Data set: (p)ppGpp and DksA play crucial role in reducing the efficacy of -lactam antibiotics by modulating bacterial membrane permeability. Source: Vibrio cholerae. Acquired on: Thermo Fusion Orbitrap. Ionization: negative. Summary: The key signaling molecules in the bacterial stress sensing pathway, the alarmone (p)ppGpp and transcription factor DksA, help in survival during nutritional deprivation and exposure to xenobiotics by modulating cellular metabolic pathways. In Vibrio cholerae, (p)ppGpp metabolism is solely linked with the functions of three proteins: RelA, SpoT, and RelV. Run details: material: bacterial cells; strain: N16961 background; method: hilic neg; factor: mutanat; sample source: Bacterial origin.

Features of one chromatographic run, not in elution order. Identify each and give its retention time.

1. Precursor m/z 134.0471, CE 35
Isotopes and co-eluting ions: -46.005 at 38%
92.0249 35 C4H2N3- loss of CH2N2
100.0274 31
107.0359 34 C4H3N4- loss of HCN
134.0467 100 C5H4N5- (precursor)
2. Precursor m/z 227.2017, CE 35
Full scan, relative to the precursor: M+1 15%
53.0337 7
59.0135 100 C2H3O2-
93.0747 7
166.9831 27
183.2266 8
184.9936 8
227.2011 68 C14H27O2- (precursor)
3. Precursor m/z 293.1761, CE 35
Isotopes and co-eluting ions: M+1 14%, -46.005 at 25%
81.1025 20
92.0028 23
96.9691 27
105.0512 26
149.9714 26
149.9837 25
150.0146 37
190.9734 24
192.7782 27
205.1224 26 C13H17O2- loss of C4H8O2
220.1466 66 C14H20O2-•
221.1544 100 C14H21O2- loss of C3H4O2
236.1047 87 C13H16O4-•
252.8719 23
4. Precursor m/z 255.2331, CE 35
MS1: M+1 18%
59.0135 100 C2H3O2-
60.0168 3
156.9905 7
255.2327 75 C16H31O2- (precursor)
5. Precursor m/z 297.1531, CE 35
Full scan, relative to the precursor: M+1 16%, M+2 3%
59.0135 4 C2H3O2-
183.0117 49 C8H7O3S-
184.0195 11 C8H8O3S-•
197.0275 2
297.1525 100 C16H25O3S- (precursor)
6. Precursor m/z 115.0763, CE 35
56.0135 49
58.9782 53
59.0135 100 C2H3O2- loss of C4H8
71.0497 92 C4H7O- loss of C2H4O
7. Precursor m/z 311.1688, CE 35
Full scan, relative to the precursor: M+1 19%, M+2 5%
183.0117 47 C8H7O3S-
184.0198 8 C8H8O3S-•
197.0274 2
311.1682 100 C17H27O3S- (precursor)
8. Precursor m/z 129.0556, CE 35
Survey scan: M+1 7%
57.0342 97 C3H5O- loss of C3H4O2
58.0107 95
59.0135 100 C2H3O2- loss of C4H6O
103.0735 76
9. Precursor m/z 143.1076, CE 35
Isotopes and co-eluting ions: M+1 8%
59.0135 100 C2H3O2- loss of C6H12
143.1073 19 C8H15O2- (precursor)

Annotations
1 (134.0471): Composition C5H4N5-; not identified further. Estimated probability 0.91. Retention time: 9.4 min.
2 (227.2017): C14H27O2-; most likely C14H28O2 as [M-H]-. No structure assigned. Class: Fatty Acyls. Estimated probability 0.92. Retention time: 7.6 min.
Structure candidates for C14H28O2 [M-H]-, most likely first: Dodecyl acetate, CCCCCCCCCCCCOC(C)=O, p=11%; Myristic acid, CCCCCCCCCCCCCC(=O)O, p=10%; something else, p=79%
3 (293.1761): Composition C17H25O4-; not identified further. Class: Prenol lipids. Estimated probability 0.98. Retention time: 17.8 min.
4 (255.2331): C16H31O2-; most likely C16H32O2 as [M-H]-. No structure assigned. Class: Fatty Acyls. Estimated probability 0.94. Retention time: 11.0 min.
Structure candidates for C16H32O2 [M-H]-, most likely first: Palmitic acid, CCCCCCCCCCCCCCCC(=O)O, p=30%; Tetradecyl acetate, CCCCCCCCCCCCCCOC(C)=O, p=7%; something else, p=63%
5 (297.1531): C16H25O3S-; most likely C16H26O3S as [M-H]-. No structure assigned. Class: Benzene and substituted derivatives. Retention time: 19.4 min.
Structure candidates for C16H26O3S [M-H]-, most likely first: 4-decan-3-ylbenzenesulfonic acid, CCCCCCCC(CC)c1ccc(S(=O)(=O)O)cc1, p=9%; 4-decan-2-ylbenzenesulfonic acid, CCCCCCCCC(C)c1ccc(S(=O)(=O)O)cc1, p=7%; 4-decylbenzenesulfonic acid, CCCCCCCCCCc1ccc(S(=O)(=O)O)cc1, p=5%; 4-decan-5-ylbenzenesulfonic acid, CCCCCC(CCCC)c1ccc(S(=O)(=O)O)cc1, p=4%; C10-LAS, CCCCCCC(CCC)c1ccc(S(=O)(=O)O)cc1, p=4%; something else, p=71%
6 (115.0763): Composition C6H11O2-; not identified further. Estimated probability 0.90. Retention time: 18.2 min.
7 (311.1688): C17H27O3S-; most likely C17H28O3S as [M-H]-. No structure assigned. Class: Benzene and substituted derivatives. Retention time: 19.4 min.
Structure candidates for C17H28O3S [M-H]-, most likely first: 4-undecan-3-ylbenzenesulfonic acid, CCCCCCCCC(CC)c1ccc(S(=O)(=O)O)cc1, p=13%; 4-undecan-6-ylbenzenesulfonic acid, CCCCCC(CCCCC)c1ccc(S(=O)(=O)O)cc1, p=11%; C11-LAS, CCCCCCC(CCCC)c1ccc(S(=O)(=O)O)cc1, p=7%; 4-undecan-2-ylbenzenesulfonic acid, CCCCCCCCCC(C)c1ccc(S(=O)(=O)O)cc1, p=7%; something else, p=62%
8 (129.0556): Composition C6H9O3-; not identified further. Retention time: 10.1 min.
9 (143.1076): Composition C8H15O2-; not identified further. Retention time: 14.8 min.
